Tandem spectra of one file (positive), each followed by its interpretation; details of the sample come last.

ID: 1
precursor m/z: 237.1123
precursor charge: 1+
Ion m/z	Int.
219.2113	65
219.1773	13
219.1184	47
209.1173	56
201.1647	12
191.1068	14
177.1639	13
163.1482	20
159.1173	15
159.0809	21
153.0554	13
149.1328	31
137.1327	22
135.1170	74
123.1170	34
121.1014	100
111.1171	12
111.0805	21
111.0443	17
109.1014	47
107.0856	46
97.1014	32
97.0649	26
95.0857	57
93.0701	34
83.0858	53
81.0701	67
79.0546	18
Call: Composition C13H17O4+; not identified further. Retention 10.1 min.
Annotated peaks: 79.0546: C6H7+; 81.0701: C6H9+; 83.0858: C6H11+; 93.0701: C7H9+; 95.0857: C7H11+; 97.0649: C6H9O+; 97.1014: C7H13+; 107.0856: C8H11+; 109.1014: C8H13+; 111.0443: C6H7O2+; 111.0805: C7H11O+; 121.1014: C9H13+; 123.1170: C9H15+; 135.1170: C10H15+; 137.1327: C10H17+ (C3O4 lost); 149.1328: C11H17+ (C2O4 lost); 153.0554: C8H9O3+ (C5H8O lost); 159.0809: C11H11O+ (C2H6O3 lost); 159.1173: C12H15+ (CH2O4 lost); 191.1068: C12H15O2+ (CH2O2 lost); 209.1173: C12H17O3+ (CO lost)

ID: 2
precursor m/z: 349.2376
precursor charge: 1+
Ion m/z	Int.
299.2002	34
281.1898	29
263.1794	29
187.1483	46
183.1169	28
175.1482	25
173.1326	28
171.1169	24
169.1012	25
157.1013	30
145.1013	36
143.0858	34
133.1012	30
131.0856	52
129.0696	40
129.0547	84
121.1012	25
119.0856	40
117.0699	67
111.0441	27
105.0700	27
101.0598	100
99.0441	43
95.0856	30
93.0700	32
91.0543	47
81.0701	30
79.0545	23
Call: Composition C21H33O4+; not identified further. Retention 9.7 min.
Annotated peaks: 79.0545: C6H7+; 81.0701: C6H9+; 91.0543: C7H7+; 93.0700: C7H9+; 95.0856: C7H11+; 99.0441: C5H7O2+; 101.0598: C5H9O2+; 105.0700: C8H9+; 111.0441: C6H7O2+; 117.0699: C9H9+; 119.0856: C9H11+; 121.1012: C9H13+; 129.0547: C6H9O3+; 129.0696: C10H9+; 131.0856: C10H11+; 133.1012: C10H13+; 143.0858: C11H11+; 145.1013: C11H13+; 157.1013: C12H13+; 169.1012: C13H13+; 171.1169: C13H15+; 173.1326: C13H17+; 175.1482: C13H19+; 183.1169: C14H15+; 187.1483: C14H19+; 263.1794: C20H23+ (CH10O4 lost); 281.1898: C20H25O+ (CH8O3 lost); 299.2002: C20H27O2+ (CH6O2 lost)

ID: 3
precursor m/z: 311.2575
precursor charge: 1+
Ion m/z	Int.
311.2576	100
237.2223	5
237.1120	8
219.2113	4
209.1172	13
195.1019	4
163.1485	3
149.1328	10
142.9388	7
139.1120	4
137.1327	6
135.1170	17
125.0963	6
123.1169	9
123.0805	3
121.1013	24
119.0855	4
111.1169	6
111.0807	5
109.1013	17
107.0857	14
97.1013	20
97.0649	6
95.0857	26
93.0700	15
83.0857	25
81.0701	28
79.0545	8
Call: Composition C19H35O3+; not identified further. Class: Glycerolipids. Retention 9.9 min.
Annotated peaks: 79.0545: C6H7+; 81.0701: C6H9+; 83.0857: C6H11+; 93.0700: C7H9+; 95.0857: C7H11+; 97.0649: C6H9O+; 97.1013: C7H13+; 107.0857: C8H11+; 109.1013: C8H13+; 111.0807: C7H11O+; 111.1169: C8H15+; 119.0855: C9H11+; 121.1013: C9H13+; 123.0805: C8H11O+; 123.1169: C9H15+; 125.0963: C8H13O+; 135.1170: C10H15+; 137.1327: C10H17+; 139.1120: C9H15O+; 149.1328: C11H17+; 163.1485: C12H19+; 219.2113: C16H27+ (C3H8O3 lost); 237.2223: C16H29O+ (C3H6O2 lost); 311.2576: C19H35O3+ precursor

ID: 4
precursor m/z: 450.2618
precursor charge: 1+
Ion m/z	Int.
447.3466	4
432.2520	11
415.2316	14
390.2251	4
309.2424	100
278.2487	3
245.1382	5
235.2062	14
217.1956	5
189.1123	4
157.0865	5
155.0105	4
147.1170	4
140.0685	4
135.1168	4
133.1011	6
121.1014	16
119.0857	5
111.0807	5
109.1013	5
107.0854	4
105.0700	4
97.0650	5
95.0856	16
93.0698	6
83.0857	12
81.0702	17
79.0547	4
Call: LPE 16:2, C21H40NO7P, [M+H]+; lysophosphatidylethanolamine by its class-specific fragments. Retention 9.6 min.
Annotated peaks: 79.0547: C6H7+; 81.0702: C6H9+; 83.0857: C6H11+; 93.0698: C7H9+; 95.0856: C7H11+; 97.0650: C6H9O+; 105.0700: C8H9+; 109.1013: C8H13+; 111.0807: C7H11O+; 119.0857: C9H11+; 121.1014: C9H13+; 133.1011: C10H13+; 155.0105: C3H8O5P+; 157.0865: C8H13O3+; 189.1123: C9H17O4+; 217.1956: C16H25+; 235.2062: C16H27O+; 309.2424: C19H33O3+; 432.2520: C21H39NO6P+ (H2O lost)

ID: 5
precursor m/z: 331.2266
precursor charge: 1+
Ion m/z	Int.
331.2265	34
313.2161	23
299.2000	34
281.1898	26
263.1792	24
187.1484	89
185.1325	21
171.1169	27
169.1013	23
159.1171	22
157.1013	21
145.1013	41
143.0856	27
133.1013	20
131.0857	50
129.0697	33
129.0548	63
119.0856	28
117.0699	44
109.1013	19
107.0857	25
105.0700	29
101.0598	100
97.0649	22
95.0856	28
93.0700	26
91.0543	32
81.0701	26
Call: Composition C21H31O3+; not identified further. Retention 9.7 min.
Annotated peaks: 81.0701: C6H9+; 91.0543: C7H7+; 93.0700: C7H9+; 95.0856: C7H11+; 97.0649: C6H9O+; 101.0598: C5H9O2+; 105.0700: C8H9+; 107.0857: C8H11+; 109.1013: C8H13+; 117.0699: C9H9+; 119.0856: C9H11+; 129.0548: C6H9O3+; 129.0697: C10H9+; 131.0857: C10H11+; 133.1013: C10H13+; 143.0856: C11H11+; 145.1013: C11H13+; 157.1013: C12H13+; 159.1171: C12H15+; 169.1013: C13H13+; 171.1169: C13H15+; 185.1325: C14H17+; 187.1484: C14H19+; 263.1792: C20H23+ (CH8O3 lost); 281.1898: C20H25O+ (CH6O2 lost); 299.2000: C20H27O2+ (CH4O lost); 313.2161: C21H29O2+ (H2O lost); 331.2265: C21H31O3+ precursor

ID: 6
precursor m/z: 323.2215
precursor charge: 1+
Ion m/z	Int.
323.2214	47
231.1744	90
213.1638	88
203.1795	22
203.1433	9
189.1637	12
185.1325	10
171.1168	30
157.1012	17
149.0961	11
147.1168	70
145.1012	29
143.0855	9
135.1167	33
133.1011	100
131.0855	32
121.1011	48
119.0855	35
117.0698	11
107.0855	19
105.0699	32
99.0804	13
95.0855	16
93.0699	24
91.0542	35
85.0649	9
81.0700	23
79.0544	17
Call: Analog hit: Dihydrotestosterone | CC12CCC3C(CCC4CC(=O)CCC43C)C1CCC2O | [M+H]+ | delta +31.9898 | +O2. 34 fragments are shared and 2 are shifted. Likely C19H30O4, observed as [M+H]+. Treat the relationship as a lead only. Retention 9.3 min.
Annotated peaks: 79.0544: C6H7+; 81.0700: C6H9+; 85.0649: C5H9O+; 91.0542: C7H7+; 93.0699: C7H9+; 95.0855: C7H11+; 99.0804: C6H11O+; 105.0699: C8H9+; 107.0855: C8H11+; 117.0698: C9H9+; 119.0855: C9H11+; 121.1011: C9H13+; 131.0855: C10H11+; 133.1011: C10H13+; 135.1167: C10H15+; 143.0855: C11H11+; 145.1012: C11H13+; 147.1168: C11H15+; 157.1012: C12H13+; 171.1168: C13H15+; 189.1637: C14H21+; 203.1795: C15H23+; 213.1638: C16H21+; 323.2214: C19H31O4+ precursor

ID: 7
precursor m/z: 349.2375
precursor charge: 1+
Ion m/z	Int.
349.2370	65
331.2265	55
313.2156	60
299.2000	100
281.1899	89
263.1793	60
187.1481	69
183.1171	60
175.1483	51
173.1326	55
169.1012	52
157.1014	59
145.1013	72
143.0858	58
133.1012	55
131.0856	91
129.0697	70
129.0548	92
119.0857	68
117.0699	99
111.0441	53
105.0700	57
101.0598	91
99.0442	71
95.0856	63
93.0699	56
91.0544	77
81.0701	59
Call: Composition C21H33O4+; not identified further. Retention 9.3 min.
Annotated peaks: 81.0701: C6H9+; 91.0544: C7H7+; 93.0699: C7H9+; 95.0856: C7H11+; 99.0442: C5H7O2+; 101.0598: C5H9O2+; 105.0700: C8H9+; 111.0441: C6H7O2+; 117.0699: C9H9+; 119.0857: C9H11+; 129.0548: C6H9O3+; 129.0697: C10H9+; 131.0856: C10H11+; 133.1012: C10H13+; 143.0858: C11H11+; 145.1013: C11H13+; 157.1014: C12H13+; 169.1012: C13H13+; 173.1326: C13H17+; 175.1483: C13H19+; 183.1171: C14H15+; 187.1481: C14H19+; 263.1793: C20H23+ (CH10O4 lost); 281.1899: C20H25O+ (CH8O3 lost); 299.2000: C20H27O2+ (CH6O2 lost); 313.2156: C21H29O2+ (2 H2O lost); 331.2265: C21H31O3+ (H2O lost); 349.2370: C21H33O4+ precursor

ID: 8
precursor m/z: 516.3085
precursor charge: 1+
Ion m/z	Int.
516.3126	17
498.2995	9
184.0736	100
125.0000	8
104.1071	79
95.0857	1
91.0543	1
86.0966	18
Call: Level 3: LPC 18:4 | C26H46NO7P | [M+H]+. Retention 9.6 min.
Annotated peaks: 86.0966: C5H12N+; 104.1071: C5H14NO+; 125.0000: C2H6O4P+; 184.0736: C5H15NO4P+; 498.2995: C26H45NO6P+ (H2O lost); 516.3126: C26H47NO7P+ precursor

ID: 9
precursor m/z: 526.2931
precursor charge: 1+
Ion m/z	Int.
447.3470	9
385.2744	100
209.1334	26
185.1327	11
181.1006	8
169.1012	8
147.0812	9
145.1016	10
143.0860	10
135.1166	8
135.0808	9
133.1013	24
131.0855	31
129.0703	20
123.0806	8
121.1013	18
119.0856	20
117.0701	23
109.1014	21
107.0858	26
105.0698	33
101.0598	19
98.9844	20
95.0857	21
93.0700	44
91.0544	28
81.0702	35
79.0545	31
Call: Lipid: LPE 22:6 (C27H44NO7P, [M+H]+). Double-bond position and branching are not determined. Retention 10.0 min.
Annotated peaks: 79.0545: C6H7+; 81.0702: C6H9+; 91.0544: C7H7+; 93.0700: C7H9+; 95.0857: C7H11+; 98.9844: H4O4P+; 101.0598: C5H9O2+; 105.0698: C8H9+; 107.0858: C8H11+; 109.1014: C8H13+; 117.0701: C9H9+; 119.0856: C9H11+; 121.1013: C9H13+; 123.0806: C8H11O+; 129.0703: C10H9+; 131.0855: C10H11+; 133.1013: C10H13+; 135.0808: C9H11O+; 135.1166: C10H15+; 143.0860: C11H11+; 145.1016: C11H13+; 147.0812: C10H11O+; 169.1012: C13H13+; 181.1006: C14H13+; 185.1327: C14H17+; 209.1334: C16H17+; 385.2744: C25H37O3+

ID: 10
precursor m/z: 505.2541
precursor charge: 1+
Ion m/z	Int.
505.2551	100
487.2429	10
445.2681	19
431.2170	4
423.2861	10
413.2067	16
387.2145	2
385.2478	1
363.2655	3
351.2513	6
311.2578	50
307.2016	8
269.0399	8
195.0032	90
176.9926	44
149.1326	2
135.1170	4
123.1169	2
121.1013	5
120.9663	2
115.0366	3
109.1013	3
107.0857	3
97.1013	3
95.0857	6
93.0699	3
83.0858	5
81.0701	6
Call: Lipid LPG 16:1 (C22H43O9P, [M+Na]+); chains and positions are not fixed. Retention 10.0 min.
Annotated peaks: 81.0701: C6H9+; 83.0858: C6H11+; 95.0857: C7H11+; 121.1013: C9H13+; 135.1170: C10H15+; 176.9926: C3H7NaO5P+; 195.0032: C3H9NaO6P+; 311.2578: C19H35O3+; 351.2513: C19H36NaO4+; 413.2067: C19H35NaO6P+ (C3H8O3 lost); 431.2170: C19H37NaO7P+ (C3H6O2 lost); 487.2429: C22H41NaO8P+ (H2O lost); 505.2551: C22H43NaO9P+ precursor

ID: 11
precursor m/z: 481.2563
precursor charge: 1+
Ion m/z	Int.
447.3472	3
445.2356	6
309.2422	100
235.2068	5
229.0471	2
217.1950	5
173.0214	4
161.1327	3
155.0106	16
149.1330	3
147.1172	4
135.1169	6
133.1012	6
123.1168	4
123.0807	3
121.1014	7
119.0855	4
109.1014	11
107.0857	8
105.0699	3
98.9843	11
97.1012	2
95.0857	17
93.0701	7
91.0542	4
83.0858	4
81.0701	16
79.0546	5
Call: Lipid LPG 16:2 (C22H41O9P, [M+H]+); chains and positions are not fixed. Retention 9.6 min.
Annotated peaks: 79.0546: C6H7+; 81.0701: C6H9+; 83.0858: C6H11+; 91.0542: C7H7+; 93.0701: C7H9+; 95.0857: C7H11+; 98.9843: H4O4P+; 107.0857: C8H11+; 109.1014: C8H13+; 119.0855: C9H11+; 121.1014: C9H13+; 123.1168: C9H15+; 133.1012: C10H13+; 135.1169: C10H15+; 155.0106: C3H8O5P+; 217.1950: C16H25+; 235.2068: C16H27O+; 309.2422: C19H33O3+; 445.2356: C22H38O7P+ (2 H2O lost)

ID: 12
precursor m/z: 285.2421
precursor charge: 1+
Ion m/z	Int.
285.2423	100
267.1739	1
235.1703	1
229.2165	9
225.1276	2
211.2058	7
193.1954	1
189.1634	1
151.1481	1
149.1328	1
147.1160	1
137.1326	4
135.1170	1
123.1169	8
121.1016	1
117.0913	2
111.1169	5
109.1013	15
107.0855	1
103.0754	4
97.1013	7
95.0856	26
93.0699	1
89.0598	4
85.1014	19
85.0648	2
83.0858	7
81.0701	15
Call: Composition C17H33O3+; not identified further. Retention 9.7 min.
Annotated peaks: 81.0701: C6H9+; 83.0858: C6H11+; 85.0648: C5H9O+; 85.1014: C6H13+; 93.0699: C7H9+; 95.0856: C7H11+; 97.1013: C7H13+; 103.0754: C5H11O2+; 107.0855: C8H11+; 109.1013: C8H13+; 111.1169: C8H15+; 117.0913: C6H13O2+; 121.1016: C9H13+; 123.1169: C9H15+; 135.1170: C10H15+; 137.1326: C10H17+; 149.1328: C11H17+; 211.2058: C14H27O+ (C3H6O2 lost); 229.2165: C14H29O2+ (C3H4O lost); 285.2423: C17H33O3+ precursor

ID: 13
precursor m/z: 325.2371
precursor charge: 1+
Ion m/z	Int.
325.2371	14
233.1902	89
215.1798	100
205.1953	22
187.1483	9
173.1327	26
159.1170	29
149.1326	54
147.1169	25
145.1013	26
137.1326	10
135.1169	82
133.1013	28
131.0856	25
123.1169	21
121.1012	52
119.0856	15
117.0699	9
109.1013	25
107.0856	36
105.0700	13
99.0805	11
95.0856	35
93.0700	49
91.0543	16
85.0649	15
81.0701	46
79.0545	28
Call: Composition C19H33O4+; not identified further. Retention 9.6 min.
Annotated peaks: 79.0545: C6H7+; 81.0701: C6H9+; 85.0649: C5H9O+; 91.0543: C7H7+; 93.0700: C7H9+; 95.0856: C7H11+; 99.0805: C6H11O+; 105.0700: C8H9+; 107.0856: C8H11+; 109.1013: C8H13+; 117.0699: C9H9+; 119.0856: C9H11+; 121.1012: C9H13+; 123.1169: C9H15+; 131.0856: C10H11+; 133.1013: C10H13+; 135.1169: C10H15+; 137.1326: C10H17+; 145.1013: C11H13+; 147.1169: C11H15+; 149.1326: C11H17+; 159.1170: C12H15+; 173.1327: C13H17+; 205.1953: C15H25+; 215.1798: C16H23+; 233.1902: C16H25O+ (C3H8O3 lost); 325.2371: C19H33O4+ precursor

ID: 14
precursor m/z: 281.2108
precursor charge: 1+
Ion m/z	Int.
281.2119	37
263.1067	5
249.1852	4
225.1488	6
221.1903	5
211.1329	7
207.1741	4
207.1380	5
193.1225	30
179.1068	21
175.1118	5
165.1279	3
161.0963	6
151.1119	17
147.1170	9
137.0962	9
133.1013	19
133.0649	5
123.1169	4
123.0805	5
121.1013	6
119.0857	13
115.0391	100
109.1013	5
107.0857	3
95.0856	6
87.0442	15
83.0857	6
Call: Composition C17H29O3+; not identified further. Retention 9.9 min.
Annotated peaks: 83.0857: C6H11+; 87.0442: C4H7O2+; 95.0856: C7H11+; 109.1013: C8H13+; 115.0391: C5H7O3+; 119.0857: C9H11+; 121.1013: C9H13+; 123.0805: C8H11O+; 133.0649: C9H9O+; 133.1013: C10H13+; 137.0962: C9H13O+; 147.1170: C11H15+; 151.1119: C10H15O+; 179.1068: C11H15O2+; 193.1225: C12H17O2+ (C5H12O lost); 207.1380: C13H19O2+ (C4H10O lost); 211.1329: C12H19O3+ (C5H10 lost); 221.1903: C15H25O+ (C2H4O2 lost); 225.1488: C13H21O3+ (C4H8 lost); 281.2119: C17H29O3+ precursor

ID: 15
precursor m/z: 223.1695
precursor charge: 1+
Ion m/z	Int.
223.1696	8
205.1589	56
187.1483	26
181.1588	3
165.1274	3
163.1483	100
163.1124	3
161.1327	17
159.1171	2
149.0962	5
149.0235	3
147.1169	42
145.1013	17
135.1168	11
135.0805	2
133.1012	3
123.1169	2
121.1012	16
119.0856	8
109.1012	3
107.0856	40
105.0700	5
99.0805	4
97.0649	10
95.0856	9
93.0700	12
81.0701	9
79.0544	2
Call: Composition C14H23O2+; not identified further. Retention 9.6 min.
Annotated peaks: 81.0701: C6H9+; 93.0700: C7H9+; 95.0856: C7H11+; 97.0649: C6H9O+; 99.0805: C6H11O+; 105.0700: C8H9+; 107.0856: C8H11+; 119.0856: C9H11+; 121.1012: C9H13+; 135.1168: C10H15+ (C4H8O2 lost); 145.1013: C11H13+ (C3H10O2 lost); 147.1169: C11H15+ (C3H8O2 lost); 149.0962: C10H13O+ (C4H10O lost); 161.1327: C12H17+ (C2H6O2 lost); 163.1483: C12H19+ (C2H4O2 lost); 187.1483: C14H19+ (2 H2O lost); 205.1589: C14H21O+ (H2O lost); 223.1696: C14H23O2+ precursor

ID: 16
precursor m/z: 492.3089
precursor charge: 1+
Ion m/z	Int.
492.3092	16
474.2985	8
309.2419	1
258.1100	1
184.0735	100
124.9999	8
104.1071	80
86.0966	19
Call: [M+H]+ of LPC 16:2, C24H46NO7P (rule-based lipid annotation). Double-bond position and branching are not determined. Retention 9.5 min.
Annotated peaks: 86.0966: C5H12N+; 104.1071: C5H14NO+; 124.9999: C2H6O4P+; 184.0735: C5H15NO4P+; 474.2985: C24H45NO6P+ (H2O lost); 492.3092: C24H47NO7P+ precursor

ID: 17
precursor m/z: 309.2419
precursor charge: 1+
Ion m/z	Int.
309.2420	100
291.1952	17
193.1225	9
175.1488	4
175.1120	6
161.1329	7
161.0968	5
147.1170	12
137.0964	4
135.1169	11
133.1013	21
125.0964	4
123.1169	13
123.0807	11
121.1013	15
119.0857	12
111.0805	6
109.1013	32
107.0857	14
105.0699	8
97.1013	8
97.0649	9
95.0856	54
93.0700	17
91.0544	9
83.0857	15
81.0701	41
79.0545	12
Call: Composition C19H33O3+; not identified further. Retention 9.5 min.
Annotated peaks: 79.0545: C6H7+; 81.0701: C6H9+; 83.0857: C6H11+; 91.0544: C7H7+; 93.0700: C7H9+; 95.0856: C7H11+; 97.0649: C6H9O+; 97.1013: C7H13+; 105.0699: C8H9+; 107.0857: C8H11+; 109.1013: C8H13+; 111.0805: C7H11O+; 119.0857: C9H11+; 121.1013: C9H13+; 123.0807: C8H11O+; 123.1169: C9H15+; 125.0964: C8H13O+; 133.1013: C10H13+; 135.1169: C10H15+; 137.0964: C9H13O+; 147.1170: C11H15+; 161.0968: C11H13O+; 161.1329: C12H17+; 175.1488: C13H19+; 193.1225: C12H17O2+; 309.2420: C19H33O3+ precursor

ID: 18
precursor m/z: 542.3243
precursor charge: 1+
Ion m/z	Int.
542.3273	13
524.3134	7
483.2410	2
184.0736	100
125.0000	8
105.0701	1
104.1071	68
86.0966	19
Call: Lipid: LPC 20:5 (C28H48NO7P, [M+H]+). Double-bond position and branching are not determined. Retention 9.8 min.
Annotated peaks: 86.0966: C5H12N+; 104.1071: C5H14NO+; 125.0000: C2H6O4P+; 184.0736: C5H15NO4P+; 524.3134: C28H47NO6P+ (H2O lost); 542.3273: C28H49NO7P+ precursor

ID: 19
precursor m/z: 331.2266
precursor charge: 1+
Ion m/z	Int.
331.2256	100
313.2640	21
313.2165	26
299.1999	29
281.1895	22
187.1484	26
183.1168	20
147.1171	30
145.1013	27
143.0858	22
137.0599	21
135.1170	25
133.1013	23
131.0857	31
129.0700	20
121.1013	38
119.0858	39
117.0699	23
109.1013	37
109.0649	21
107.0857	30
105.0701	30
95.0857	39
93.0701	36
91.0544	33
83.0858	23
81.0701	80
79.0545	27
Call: Composition C21H31O3+; not identified further. Retention 10.2 min.
Annotated peaks: 79.0545: C6H7+; 81.0701: C6H9+; 83.0858: C6H11+; 91.0544: C7H7+; 93.0701: C7H9+; 95.0857: C7H11+; 105.0701: C8H9+; 107.0857: C8H11+; 109.0649: C7H9O+; 109.1013: C8H13+; 117.0699: C9H9+; 119.0858: C9H11+; 121.1013: C9H13+; 129.0700: C10H9+; 131.0857: C10H11+; 133.1013: C10H13+; 135.1170: C10H15+; 137.0599: C8H9O2+; 143.0858: C11H11+; 145.1013: C11H13+; 147.1171: C11H15+; 183.1168: C14H15+; 187.1484: C14H19+; 281.1895: C20H25O+ (CH6O2 lost); 313.2165: C21H29O2+ (H2O lost); 331.2256: C21H31O3+ precursor

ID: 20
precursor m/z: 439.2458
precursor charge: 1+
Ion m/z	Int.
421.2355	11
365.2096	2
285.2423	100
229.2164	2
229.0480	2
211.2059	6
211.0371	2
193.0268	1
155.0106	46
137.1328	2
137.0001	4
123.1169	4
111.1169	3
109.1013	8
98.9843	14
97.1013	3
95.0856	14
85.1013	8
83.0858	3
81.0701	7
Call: Composition C20H40O8P+; not identified further. Retention 9.8 min.
Annotated peaks: 81.0701: C6H9+; 85.1013: C6H13+; 95.0856: C7H11+; 98.9843: H4O4P+; 109.1013: C8H13+; 123.1169: C9H15+; 155.0106: C3H8O5P+; 211.2059: C14H27O+; 285.2423: C17H33O3+; 421.2355: C20H38O7P+ (H2O lost)

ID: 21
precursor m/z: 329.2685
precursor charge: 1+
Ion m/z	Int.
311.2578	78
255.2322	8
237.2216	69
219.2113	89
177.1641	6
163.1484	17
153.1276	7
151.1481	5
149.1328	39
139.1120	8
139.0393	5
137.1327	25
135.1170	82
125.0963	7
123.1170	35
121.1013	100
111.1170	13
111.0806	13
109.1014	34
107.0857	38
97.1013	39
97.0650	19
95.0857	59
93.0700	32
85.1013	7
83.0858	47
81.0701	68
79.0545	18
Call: Composition C19H37O4+; not identified further. Retention 10.1 min.
Annotated peaks: 79.0545: C6H7+; 81.0701: C6H9+; 83.0858: C6H11+; 85.1013: C6H13+; 93.0700: C7H9+; 95.0857: C7H11+; 97.0650: C6H9O+; 97.1013: C7H13+; 107.0857: C8H11+; 109.1014: C8H13+; 111.0806: C7H11O+; 111.1170: C8H15+; 121.1013: C9H13+; 123.1170: C9H15+; 125.0963: C8H13O+; 135.1170: C10H15+; 137.1327: C10H17+; 139.1120: C9H15O+; 149.1328: C11H17+; 151.1481: C11H19+; 153.1276: C10H17O+; 163.1484: C12H19+; 177.1641: C13H21+; 219.2113: C16H27+; 237.2216: C16H29O+ (C3H8O3 lost); 255.2322: C16H31O2+ (C3H6O2 lost); 311.2578: C19H35O3+ (H2O lost)

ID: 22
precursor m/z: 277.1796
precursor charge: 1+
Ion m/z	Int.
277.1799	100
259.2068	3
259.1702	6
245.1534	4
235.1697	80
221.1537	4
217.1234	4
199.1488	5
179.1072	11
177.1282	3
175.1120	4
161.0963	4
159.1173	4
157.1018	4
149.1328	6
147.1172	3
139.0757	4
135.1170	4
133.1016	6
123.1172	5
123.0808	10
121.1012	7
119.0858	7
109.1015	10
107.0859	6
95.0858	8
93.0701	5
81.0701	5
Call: Composition C17H25O3+; not identified further. Retention 9.8 min.
Annotated peaks: 81.0701: C6H9+; 93.0701: C7H9+; 95.0858: C7H11+; 107.0859: C8H11+; 109.1015: C8H13+; 119.0858: C9H11+; 121.1012: C9H13+; 123.0808: C8H11O+; 123.1172: C9H15+; 133.1016: C10H13+; 135.1170: C10H15+; 139.0757: C8H11O2+; 147.1172: C11H15+; 149.1328: C11H17+; 157.1018: C12H13+; 159.1173: C12H15+; 161.0963: C11H13O+; 175.1120: C12H15O+; 177.1282: C12H17O+; 179.1072: C11H15O2+ (C6H10O lost); 199.1488: C15H19+ (C2H6O3 lost); 217.1234: C14H17O2+ (C3H8O lost); 221.1537: C14H21O2+ (C3H4O lost); 235.1697: C15H23O2+ (C2H2O lost); 245.1534: C16H21O2+ (CH4O lost); 259.1702: C17H23O2+ (H2O lost); 277.1799: C17H25O3+ precursor

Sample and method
Source: Pseudo-nitzschia multiseries
Instrument: Q-Exactive
Preparation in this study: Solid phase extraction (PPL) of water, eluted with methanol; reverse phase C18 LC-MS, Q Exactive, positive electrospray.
Sample: extract: filtered (DOM); material: culture dissolved organic matter
Title: Pseudonitzschia Metabolomes
